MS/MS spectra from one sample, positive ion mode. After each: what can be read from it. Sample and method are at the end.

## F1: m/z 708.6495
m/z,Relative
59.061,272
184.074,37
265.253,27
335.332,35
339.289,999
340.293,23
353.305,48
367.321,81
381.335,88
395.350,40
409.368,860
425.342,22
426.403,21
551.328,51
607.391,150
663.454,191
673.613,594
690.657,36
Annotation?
diacylglycerol; DG 18:1_23:1; C44H82O5; [M+NH4]+. Retention time: 21.3 min.
Peaks:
339.289: C21H39O3+
353.305: C22H41O3+
367.321: C23H43O3+
381.335: C24H45O3+
409.368: C26H49O3+
673.613: C44H81O4+

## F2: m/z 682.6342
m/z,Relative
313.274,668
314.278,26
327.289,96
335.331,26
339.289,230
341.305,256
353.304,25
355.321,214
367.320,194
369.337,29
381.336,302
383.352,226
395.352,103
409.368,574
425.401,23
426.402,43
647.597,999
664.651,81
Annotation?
DG 39:1, C42H80O5, [M+NH4]+; diacylglycerol by its class-specific fragments. Retention time: 21.3 min.
Peaks:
313.274: C19H37O3+
327.289: C20H39O3+
339.289: C21H39O3+
341.305: C21H41O3+
355.321: C22H43O3+
367.320: C23H43O3+
381.336: C24H45O3+
383.352: C24H47O3+
395.352: C25H47O3+
409.368: C26H49O3+
647.597: C42H79O4+

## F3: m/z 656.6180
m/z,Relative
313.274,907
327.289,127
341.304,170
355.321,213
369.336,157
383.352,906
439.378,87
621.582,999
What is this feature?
Fragments are those of a diacylglycerol. Mass fits DG 16:0_21:0, C40H78O5, as [M+NH4]+. The spectrum gives chain length, not branching or attachment site. Retention time: 21.3 min.
Peaks:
313.274: C19H37O3+
327.289: C20H39O3+
341.304: C21H41O3+
355.321: C22H43O3+
369.336: C23H45O3+
383.352: C24H47O3+
621.582: C40H77O4+

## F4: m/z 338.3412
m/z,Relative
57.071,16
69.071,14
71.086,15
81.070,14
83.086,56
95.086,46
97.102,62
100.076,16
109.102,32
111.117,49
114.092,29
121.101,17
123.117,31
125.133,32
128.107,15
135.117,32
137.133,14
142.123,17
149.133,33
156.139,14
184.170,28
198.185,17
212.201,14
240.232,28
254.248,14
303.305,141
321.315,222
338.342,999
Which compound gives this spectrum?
C22H44NO+; most likely C22H43NO as [M+H]+. No structure assigned. Class: Fatty Acyls. Retention time: 21.3 min.
Peaks:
57.071: C4H9+
69.071: C5H9+
71.086: C5H11+
81.070: C6H9+
83.086: C6H11+
95.086: C7H11+
97.102: C7H13+
100.076: C5H10NO+
109.102: C8H13+
111.117: C8H15+
114.092: C6H12NO+
121.101: C9H13+
123.117: C9H15+
125.133: C9H17+
128.107: C7H14NO+
135.117: C10H15+
137.133: C10H17+
142.123: C8H16NO+
149.133: C11H17+
156.139: C9H18NO+
184.170: C11H22NO+
198.185: C12H24NO+
212.201: C13H26NO+
240.232: C15H30NO+
254.248: C16H32NO+
303.305: C22H39+
321.315: C22H41O+
338.342: C22H44NO+ precursor

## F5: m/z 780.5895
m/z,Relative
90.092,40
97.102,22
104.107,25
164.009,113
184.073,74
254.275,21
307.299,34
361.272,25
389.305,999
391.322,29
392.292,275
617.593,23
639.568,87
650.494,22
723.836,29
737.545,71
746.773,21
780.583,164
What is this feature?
Ion formula C45H83NO7P+; adduct and structure open. Class: Glycerophospholipids. Retention time: 21.3 min.
Peaks:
389.305: C25H41O3+
392.292: C20H43NO4P+
737.545: C43H78O7P+
780.583: C45H83NO7P+ precursor

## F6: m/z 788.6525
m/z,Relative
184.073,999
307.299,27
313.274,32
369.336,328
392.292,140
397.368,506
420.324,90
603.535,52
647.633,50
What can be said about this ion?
Ion formula C45H91NO7P+; adduct and structure open. Class: Glycerophospholipids. Retention time: 21.4 min.
Peaks:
369.336: C23H45O3+
392.292: C20H43NO4P+
397.368: C25H49O3+
420.324: C22H47NO4P+
647.633: C43H83O3+

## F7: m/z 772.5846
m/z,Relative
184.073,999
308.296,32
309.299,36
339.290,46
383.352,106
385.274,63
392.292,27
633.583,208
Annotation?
Ion formula C43H83NO8P+; adduct and structure open. Class: Glycerophospholipids. Retention time: 21.5 min.
Peaks:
339.290: C21H39O3+
383.352: C24H47O3+
385.274: C25H37O3+
633.583: C41H77O4+

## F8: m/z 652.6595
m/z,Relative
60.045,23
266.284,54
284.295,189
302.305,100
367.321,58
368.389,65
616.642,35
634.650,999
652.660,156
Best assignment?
C42H86NO3+; most likely C42H85NO3 as [M+H]+. No structure assigned. Class: Sphingolipids. Retention time: 21.5 min.
Peaks:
266.284: C18H36N+
284.295: C18H38NO+
302.305: C18H40NO2+
368.389: C24H50NO+
634.650: C42H84NO2+
652.660: C42H86NO3+ precursor

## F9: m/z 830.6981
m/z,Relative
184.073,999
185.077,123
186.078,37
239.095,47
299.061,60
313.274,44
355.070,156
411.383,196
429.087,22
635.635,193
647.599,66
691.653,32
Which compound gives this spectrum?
[M+H]+ of PC O-40:1, C48H96NO7P (rule-based lipid annotation). Only the total of carbons and double bonds is known. Retention time: 21.5 min.
Peaks:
313.274: C19H37O3+
411.383: C26H51O3+
635.635: C42H83O3+
647.599: C42H79O4+

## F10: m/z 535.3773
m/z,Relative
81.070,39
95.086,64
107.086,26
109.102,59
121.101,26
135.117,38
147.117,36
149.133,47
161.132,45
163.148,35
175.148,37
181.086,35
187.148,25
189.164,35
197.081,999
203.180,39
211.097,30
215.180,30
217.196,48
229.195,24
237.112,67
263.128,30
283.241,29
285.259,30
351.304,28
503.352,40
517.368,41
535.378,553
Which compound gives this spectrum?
Ion formula probably C35H51O4+. Retention time: 21.5 min.
Peaks:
95.086: C7H11+
109.102: C8H13+
149.133: C11H17+
161.132: C12H17+
197.081: C10H13O4+
217.196: C16H25+
237.112: C13H17O4+
517.368: C35H49O3+
535.378: C35H51O4+ precursor

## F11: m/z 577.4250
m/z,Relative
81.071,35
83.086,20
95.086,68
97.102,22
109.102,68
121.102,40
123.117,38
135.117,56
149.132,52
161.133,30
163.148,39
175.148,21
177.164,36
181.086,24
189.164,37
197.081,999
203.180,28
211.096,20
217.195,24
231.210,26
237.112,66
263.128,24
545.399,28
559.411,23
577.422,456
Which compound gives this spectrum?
Ion formula C38H57O4+; adduct and structure open. Retention time: 21.5 min.
Peaks:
95.086: C7H11+
109.102: C8H13+
135.117: C10H15+
149.132: C11H17+
197.081: C10H13O4+
237.112: C13H17O4+
577.422: C38H57O4+ precursor

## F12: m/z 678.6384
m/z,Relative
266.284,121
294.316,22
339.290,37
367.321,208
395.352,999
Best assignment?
Ion formula C43H84NO4+; adduct and structure open. Retention time: 21.5 min.
Peaks:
266.284: C18H36N+
367.321: C23H43O3+
395.352: C25H47O3+

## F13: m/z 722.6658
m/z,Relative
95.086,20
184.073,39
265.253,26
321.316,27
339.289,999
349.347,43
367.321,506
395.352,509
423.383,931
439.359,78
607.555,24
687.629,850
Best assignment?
Fragments are those of a diacylglycerol. Mass fits DG 42:2, C45H84O5, as [M+NH4]+. Retention time: 21.5 min.
Peaks:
339.289: C21H39O3+
349.347: C24H45O+
367.321: C23H43O3+
395.352: C25H47O3+
423.383: C27H51O3+
687.629: C45H83O4+

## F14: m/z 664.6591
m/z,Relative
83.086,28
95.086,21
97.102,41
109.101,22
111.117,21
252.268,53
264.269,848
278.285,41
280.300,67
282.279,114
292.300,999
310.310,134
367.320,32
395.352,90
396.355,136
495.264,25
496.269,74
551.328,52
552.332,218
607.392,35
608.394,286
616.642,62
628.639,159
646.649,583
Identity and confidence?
Fragments are those of a ceramide. Mass fits Cer 43:1;O2, C43H85NO3, as [M+H]+. Only the total of carbons and double bonds is known. Retention time: 21.5 min.
Peaks:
97.102: C7H13+
252.268: C17H34N+
264.269: C18H34N+
278.285: C19H36N+
280.300: C19H38N+
282.279: C18H36NO+
292.300: C20H38N+
310.310: C20H40NO+
395.352: C25H47O3+
616.642: C42H82NO+
628.639: C43H82NO+
646.649: C43H84NO2+

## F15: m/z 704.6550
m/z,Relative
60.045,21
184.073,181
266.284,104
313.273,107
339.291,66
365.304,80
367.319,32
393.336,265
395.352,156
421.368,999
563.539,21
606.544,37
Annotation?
C45H86NO4+; most likely C45H82O4 as [M+NH4]+. No structure assigned. Class: Glycerolipids. Retention time: 21.6 min.
Peaks:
266.284: C18H36N+
313.273: C19H37O3+
365.304: C23H41O3+
393.336: C25H45O3+
395.352: C25H47O3+
421.368: C27H49O3+

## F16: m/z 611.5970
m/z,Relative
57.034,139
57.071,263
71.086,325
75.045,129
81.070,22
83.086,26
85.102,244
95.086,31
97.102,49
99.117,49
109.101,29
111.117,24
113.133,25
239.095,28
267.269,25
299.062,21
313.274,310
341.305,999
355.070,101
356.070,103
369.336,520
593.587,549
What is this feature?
Ion formula C39H79O4+; adduct and structure open. Class: Glycerolipids. Retention time: 21.6 min.
Peaks:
57.034: C3H5O+
57.071: C4H9+
71.086: C5H11+
75.045: C3H7O2+
85.102: C6H13+
97.102: C7H13+
99.117: C7H15+
313.274: C19H37O3+
341.305: C21H41O3+
369.336: C23H45O3+
593.587: C39H77O3+

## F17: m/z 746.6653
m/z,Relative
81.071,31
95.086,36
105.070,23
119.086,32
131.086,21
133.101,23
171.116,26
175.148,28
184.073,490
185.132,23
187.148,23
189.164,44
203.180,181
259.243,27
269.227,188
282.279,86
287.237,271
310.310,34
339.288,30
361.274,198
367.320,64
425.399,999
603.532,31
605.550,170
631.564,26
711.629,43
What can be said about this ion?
Level 3: DG 20:4_24:0 | C47H84O5 | [M+NH4]+. Double-bond positions are not determined. Retention time: 21.6 min.
Peaks:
189.164: C14H21+
203.180: C15H23+
269.227: C20H29+
282.279: C18H36NO+
287.237: C20H31O+
361.274: C23H37O3+
367.320: C23H43O3+
425.399: C27H53O3+
605.550: C39H73O4+
711.629: C47H83O4+

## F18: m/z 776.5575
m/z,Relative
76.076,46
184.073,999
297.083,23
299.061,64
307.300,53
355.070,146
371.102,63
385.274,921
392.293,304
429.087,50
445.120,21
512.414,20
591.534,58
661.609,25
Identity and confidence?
Ion formula C45H79NO7P+; adduct and structure open. Class: Glycerophospholipids. Retention time: 21.6 min.
Peaks:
76.076: C3H10NO+
307.300: C21H39O+
385.274: C25H37O3+
392.293: C20H43NO4P+
591.534: C38H71O4+

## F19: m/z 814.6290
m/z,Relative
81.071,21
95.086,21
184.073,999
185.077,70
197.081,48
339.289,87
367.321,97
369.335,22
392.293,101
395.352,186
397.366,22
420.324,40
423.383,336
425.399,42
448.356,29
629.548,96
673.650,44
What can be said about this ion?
Fragments are those of a phosphatidylcholine. Mass fits PC 38:2, C46H88NO8P, as [M+H]+. Retention time: 21.6 min.
Peaks:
197.081: C10H13O4+
339.289: C21H39O3+
367.321: C23H43O3+
392.293: C20H43NO4P+
395.352: C25H47O3+
420.324: C22H47NO4P+
423.383: C27H51O3+
425.399: C27H53O3+
629.548: C41H73O4+
673.650: C45H85O3+

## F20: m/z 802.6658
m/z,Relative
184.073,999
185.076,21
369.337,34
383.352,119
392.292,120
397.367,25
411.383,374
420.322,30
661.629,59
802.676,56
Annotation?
ether phosphatidylcholine; PC O-38:1; C46H92NO7P; [M+H]+. Only the total of carbons and double bonds is known. Retention time: 21.6 min.
Peaks:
383.352: C24H47O3+
392.292: C20H43NO4P+
411.383: C26H51O3+
802.676: C46H93NO7P+ precursor

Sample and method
Source: Mus musculus
MS platform: Q Exactive
Study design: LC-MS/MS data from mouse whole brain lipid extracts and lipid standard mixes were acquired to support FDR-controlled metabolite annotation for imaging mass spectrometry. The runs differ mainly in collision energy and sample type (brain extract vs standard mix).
Genotype: wild type
Extract: chloroform lipid extract, 3x diluted
Material: whole brain
Title: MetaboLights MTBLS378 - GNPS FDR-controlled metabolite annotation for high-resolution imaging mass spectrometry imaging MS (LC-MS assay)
Keywords: GNPS Metabolomics MetaboLights
MassIVE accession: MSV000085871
